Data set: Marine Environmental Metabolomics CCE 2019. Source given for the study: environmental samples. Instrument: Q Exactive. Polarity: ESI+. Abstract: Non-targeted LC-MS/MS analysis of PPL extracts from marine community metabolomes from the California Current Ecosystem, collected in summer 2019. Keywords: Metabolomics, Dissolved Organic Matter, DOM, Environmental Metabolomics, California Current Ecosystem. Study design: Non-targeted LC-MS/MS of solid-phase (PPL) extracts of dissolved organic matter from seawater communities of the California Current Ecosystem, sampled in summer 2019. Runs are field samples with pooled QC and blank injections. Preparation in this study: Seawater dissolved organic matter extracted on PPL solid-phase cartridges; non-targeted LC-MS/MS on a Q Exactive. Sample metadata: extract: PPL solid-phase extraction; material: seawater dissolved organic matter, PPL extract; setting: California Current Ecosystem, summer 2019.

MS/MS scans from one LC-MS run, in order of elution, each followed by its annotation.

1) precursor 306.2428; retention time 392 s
strong: 306.243 [precursor]. medium: 95.086 [C7H11+], 109.102 [C8H13+], 163.148 [C12H19+]. weak: 81.071 [C6H9+], 83.086 [C6H11+], 84.045 [C4H6NO+], 93.070 [C7H9+], 100.040 [C4H6NO2+], 102.055 [C4H8NO2+], 107.086 [C8H11+], 119.086 [C9H11+], 121.101 [C9H13+], 123.117 [C9H15+], 135.117 [C10H15+], 149.132 [C11H17+], 170.118 [C9H16NO2+], 181.159 [C12H21O+], 246.222 [C17H28N+ loss of C2H4O2], 262.253 [C18H32N+ loss of CO2], 264.232 [C17H30NO+ loss of C2H2O], 289.144.
ID: Ion formula C19H32NO2+; adduct and structure open.

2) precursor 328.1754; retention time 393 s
strong: 109.102 [C8H13+], 133.101 [C10H13+], 151.112 [C10H15O+], 161.096 [C11H13O+], 175.112 [C12H15O+], 179.107 [C11H15O2+], 193.122 [C12H17O2+], 203.107 [C13H15O2+], 221.117 [C13H17O3+], 247.133 [C15H19O3+ loss of CH7NO3], 253.144 [C14H21O4+ loss of C2H5NO2], 265.144 [C15H21O4+ loss of CH5NO2], 293.139 [C16H21O5+ loss of H2O + NH3], 311.149 [C16H23O6+ loss of NH3]. medium: 105.070 [C8H9+], 147.117 [C11H15+], 219.138 [C14H19O2+], 233.117 [C14H17O3+ loss of C2H9NO3], 239.128 [C13H19O4+ loss of C3H7NO2], 275.128 [C16H19O4+ loss of 2 H2O + NH3], 278.139, 310.210.
ID: Ion formula C16H26NO6+; adduct and structure open.

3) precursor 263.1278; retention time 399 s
strong: 109.029 [C6H5O2+], 246.222, 263.128 [precursor]. medium: 81.071 [C6H9+], 93.070 [C7H9+], 95.086 [C7H11+], 96.081, 105.070 [C8H9+], 107.086 [C8H11+], 119.086 [C9H11+], 133.101 [C10H13+], 249.209. weak: 79.055 [C6H7+], 91.055 [C7H7+], 121.101 [C9H13+], 131.086 [C10H11+], 145.101, 147.117 [C11H15+], 157.101 [C12H13+], 217.122 [C14H17O2+ loss of CH2O2], 245.116, 254.201.
ID: Ion formula C15H19O4+; adduct and structure open.

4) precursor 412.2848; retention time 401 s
strong: 258.185 [C17H24NO+], 412.285 [precursor]. medium: 270.185, 377.160. weak: 110.097 [C7H12N+], 137.096 [C9H13O+], 189.091 [C12H13O2+], 271.133 [C17H19O3+], 285.149 [C18H21O3+], 288.196 [C18H26NO2+], 303.159, 313.143, 317.138, 331.154, 331.191, 349.165, 359.149, 359.186, 363.144, 377.198, 394.275 [C26H36NO2+ loss of H2O], 395.168.
ID: Ion formula C26H38NO3+; adduct and structure open.

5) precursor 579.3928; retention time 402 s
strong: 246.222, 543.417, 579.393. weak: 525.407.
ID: Unknown.

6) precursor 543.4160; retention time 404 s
strong: 543.416 [precursor]. medium: 246.222 [C17H28N+], 264.232 [C17H30NO+], 525.405 [C33H53N2O3+ loss of H2O], 526.389. weak: 82.066 [C5H8N+], 93.070 [C7H9+], 96.081 [C6H10N+], 105.070 [C8H9+], 107.086 [C8H11+], 119.086 [C9H11+], 122.097 [C8H12N+], 124.112 [C8H14N+], 133.101 [C10H13+], 136.112 [C9H14N+], 140.107 [C8H14NO+], 153.115, 161.133 [C12H17+], 166.123 [C10H16NO+], 262.217 [C17H28NO+], 507.397 [C33H51N2O2+ loss of 2 H2O], 508.379.
ID: Ion formula C33H55N2O4+; adduct and structure open. Possibly an in-source product of 5.

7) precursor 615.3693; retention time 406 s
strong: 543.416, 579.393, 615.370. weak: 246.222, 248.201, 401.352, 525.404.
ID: Unknown.

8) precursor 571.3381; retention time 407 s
strong: 527.348 [C31H47N2O5+ loss of CO2]. medium: 178.123 [C11H16NO+], 509.338 [C31H45N2O4+ loss of CH2O3], 571.338 [precursor]. weak: 93.070 [C7H9+], 94.066 [C6H8N+], 96.081 [C6H10N+], 98.097 [C6H12N+], 105.070 [C8H9+], 119.086 [C9H11+], 133.065 [C9H9O+], 133.101 [C10H13+], 150.091 [C9H12NO+], 150.128 [C10H16N+], 196.133 [C11H18NO2+], 318.243, 450.300, 485.337.
ID: Likely formula C32H46N2O7 ([M+H]+, ion C32H47N2O7+).
